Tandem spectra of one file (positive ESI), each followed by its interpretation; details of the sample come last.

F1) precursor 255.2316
msms = {55.0550: (66, "C4H7+"), 55.9352: 61, 57.0706: (76, "C4H9+"), 69.0704: (75, "C5H9+"), 81.0704: (100, "C6H9+"), 83.0861: (75, "C6H11+"), 84.9601: 64, 95.0859: (92, "C7H11+"), 213.9227: 80, 231.0311: 74}
What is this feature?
Composition C16H31O2+; not identified further. Elutes at 437 s.

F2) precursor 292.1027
msms = {60.0451: (16, "C2H6NO+"), 68.0501: (16, "C4H6N+"), 103.0392: (16, "C4H7O3+"), 112.0396: (42, "C5H6NO2+"), 115.9645: 28, 121.0285: (30, "C7H5O2+"), 154.0498: (16, "C7H8NO3+"), 167.0336: (16, "C8H7O4+"), 232.0813: (100, "C9H14NO6+"), 274.0919: (36, "C11H16NO7+")}
Best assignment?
Composition C11H18NO8+; not identified further. Likely class: Organooxygen compounds. Elutes at 351 s.

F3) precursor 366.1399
msms = {96.0448: (15, "C5H6NO+"), 98.0605: (6, "C5H8NO+"), 126.0551: (16, "C6H8NO2+"), 138.0550: (100, "C7H8NO2+"), 139.0583: 9, 144.0655: (10, "C6H10NO3+"), 168.0655: (30, "C8H10NO3+"), 186.0762: (12, "C8H12NO4+"), 204.0866: (16, "C8H14NO5+"), 366.1386: (11, "precursor")}
What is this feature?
Gal.beta.1-4GlcNAc, CC(=O)NC1C(O)OC(CO)C(OC2OC(CO)C(O)C(O)C2O)C1O or a close isomer (C14H25NO11, [M+H-H2O]+). Likely class: Organooxygen compounds. Elutes at 356 s.
Candidates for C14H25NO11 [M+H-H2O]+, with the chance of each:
6% Glycan Lacto-N-biose, CC(=O)NC1C(O)OC(CO)C(O)C1OC1OC(CO)C(O)C(O)C1O
4% Gal.beta.1-4GlcNAc, CC(=O)NC1C(O)OC(CO)C(OC2OC(CO)C(O)C(O)C2O)C1O
90% other

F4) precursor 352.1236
msms = {60.0452: (23, "C2H6NO+"), 72.0814: (23, "C4H10N+"), 84.9601: 42, 121.0284: (46, "C7H5O2+"), 151.0388: (25, "C8H7O3+"), 167.0342: (28, "C8H7O4+"), 179.0341: (27, "C9H7O4+"), 197.0446: 27, 274.0915: (100, "C11H16NO7+"), 334.1124: (22, "C13H20NO9+")}
What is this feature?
Likely formula C13H21NO10 ([M+H]+, ion C13H22NO10+). Likely class: Organooxygen compounds. Elutes at 437 s.
Candidates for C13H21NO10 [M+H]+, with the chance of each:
10% N-Acetyl-9-O-acetylneuraminic acid, CC(=O)NC1C(O)CC(O)(C(=O)O)OC1C(O)C(O)COC(C)=O
5% CC(=O)NC1C(OC(C)=O)CC(O)(C(=O)O)OC1C(O)C(O)CO
5% 7-O-Acetyl-N-acetylneuraminic acid, CC(=O)NC1C(O)CC(O)(C(=O)O)OC1C(OC(C)=O)C(O)CO
3% CC(=O)N(C(C)=O)C1C(O)CC(O)(C(=O)O)OC1C(O)C(O)CO
77% other

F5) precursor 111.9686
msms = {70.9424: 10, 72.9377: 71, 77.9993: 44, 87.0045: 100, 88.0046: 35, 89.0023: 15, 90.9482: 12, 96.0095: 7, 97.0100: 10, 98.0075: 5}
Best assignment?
No confident match or formula. Elutes at 389 s.

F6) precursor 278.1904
msms = {91.0547: (46, "C7H7+"), 105.0702: (35, "C8H9+"), 108.0447: 27, 117.0701: (27, "C9H9+"), 124.0870: 36, 149.0233: 44, 191.0857: (20, "C15H11+"), 204.0439: 38, 233.1323: (27, "C18H17+"), 278.1899: (100, "precursor")}
Annotation?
Composition C20H24N+; not identified further. Elutes at 351 s.

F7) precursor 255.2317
msms = {55.0550: (74, "C4H7+"), 57.0706: (95, "C4H9+"), 67.0549: (63, "C5H7+"), 69.0705: (100, "C5H9+"), 81.0704: (99, "C6H9+"), 83.0860: (75, "C6H11+"), 84.9602: 71, 95.0859: (99, "C7H11+"), 109.1013: (65, "C8H13+"), 213.9227: 86}
What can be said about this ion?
Composition C16H31O2+; not identified further. Elutes at 448 s.

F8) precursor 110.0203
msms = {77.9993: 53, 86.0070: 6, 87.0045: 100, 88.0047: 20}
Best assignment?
Unknown. Elutes at 387 s.

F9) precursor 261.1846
msms = {57.0706: (48, "C4H9+"), 72.9378: 5, 84.9602: 10, 95.0858: (5, "C7H11+"), 149.1324: (5, "C11H17+"), 205.1223: (11, "C13H17O2+"), 208.8833: 7, 237.9083: 10, 259.1692: 41, 261.1845: (100, "precursor")}
What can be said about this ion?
Likely formula C17H24O2 ([M+H]+, ion C17H25O2+). Elutes at 435 s.

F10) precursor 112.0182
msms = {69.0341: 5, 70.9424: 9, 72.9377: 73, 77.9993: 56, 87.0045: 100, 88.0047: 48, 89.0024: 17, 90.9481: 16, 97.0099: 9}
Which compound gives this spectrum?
No confident match or formula. Elutes at 388 s.

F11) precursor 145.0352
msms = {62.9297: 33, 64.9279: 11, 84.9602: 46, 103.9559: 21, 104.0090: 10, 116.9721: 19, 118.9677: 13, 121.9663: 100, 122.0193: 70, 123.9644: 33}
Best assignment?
No annotation. Elutes at 403 s.

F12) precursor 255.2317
msms = {55.0550: (61, "C4H7+"), 55.9351: 71, 57.0706: (96, "C4H9+"), 69.0705: (94, "C5H9+"), 81.0704: (99, "C6H9+"), 83.0860: (78, "C6H11+"), 95.0859: (100, "C7H11+"), 109.1014: (63, "C8H13+"), 213.9223: 76, 231.0310: 93}
What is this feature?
Composition C16H31O2+; not identified further. Elutes at 426 s.

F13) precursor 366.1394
msms = {84.0449: (20, "C4H6NO+"), 96.0447: (23, "C5H6NO+"), 98.0605: (20, "C5H8NO+"), 126.0551: (43, "C6H8NO2+"), 138.0549: (100, "C7H8NO2+"), 144.0655: (51, "C6H10NO3+"), 168.0656: (23, "C8H10NO3+"), 186.0761: (56, "C8H12NO4+"), 204.0866: (57, "C8H14NO5+"), 366.1388: (19, "precursor")}
What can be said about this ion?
Composition C14H24NO10+; not identified further. Elutes at 345 s.

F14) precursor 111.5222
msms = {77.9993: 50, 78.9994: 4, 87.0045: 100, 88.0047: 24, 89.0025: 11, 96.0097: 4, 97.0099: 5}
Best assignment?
No confident match or formula. Elutes at 362 s.

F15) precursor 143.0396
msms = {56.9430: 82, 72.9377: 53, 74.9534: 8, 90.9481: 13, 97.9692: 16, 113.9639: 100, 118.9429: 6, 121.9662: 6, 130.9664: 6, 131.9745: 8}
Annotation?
Unknown. Elutes at 400 s.

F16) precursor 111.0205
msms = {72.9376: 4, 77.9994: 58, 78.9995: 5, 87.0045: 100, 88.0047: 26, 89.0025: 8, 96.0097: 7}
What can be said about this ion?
Unknown. Elutes at 359 s.

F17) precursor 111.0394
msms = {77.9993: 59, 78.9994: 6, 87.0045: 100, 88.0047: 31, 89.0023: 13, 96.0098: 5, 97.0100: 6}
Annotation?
Unknown. Elutes at 355 s.

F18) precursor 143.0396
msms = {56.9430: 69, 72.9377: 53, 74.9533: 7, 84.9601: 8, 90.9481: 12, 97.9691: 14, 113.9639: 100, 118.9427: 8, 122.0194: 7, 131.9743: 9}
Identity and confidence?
No confident match or formula. Elutes at 441 s.

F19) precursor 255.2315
msms = {55.0550: (63, "C4H7+"), 57.0706: (82, "C4H9+"), 69.0705: (79, "C5H9+"), 72.9377: 73, 81.0704: (98, "C6H9+"), 83.0860: (77, "C6H11+"), 84.9601: 79, 95.0859: (100, "C7H11+"), 109.1014: (67, "C8H13+"), 113.9640: 72}
Which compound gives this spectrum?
Composition C16H31O2+; not identified further. Likely class: Fatty Acyls. Elutes at 384 s.

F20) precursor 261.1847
msms = {57.0706: (45, "C4H9+"), 84.9602: 11, 95.0860: (5, "C7H11+"), 163.1117: (5, "C11H15O+"), 205.1225: (11, "C13H17O2+"), 208.8833: 5, 219.8969: 4, 237.9082: 8, 259.1692: 33, 261.1845: (100, "precursor")}
Which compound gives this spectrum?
Likely formula C17H24O2 ([M+H]+, ion C17H25O2+). Elutes at 446 s.

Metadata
Sample origin: Mus musculus
MS platform: Q Exactive
Method: C8 column, positive mode, Q Exactive
Run type: standard
Study: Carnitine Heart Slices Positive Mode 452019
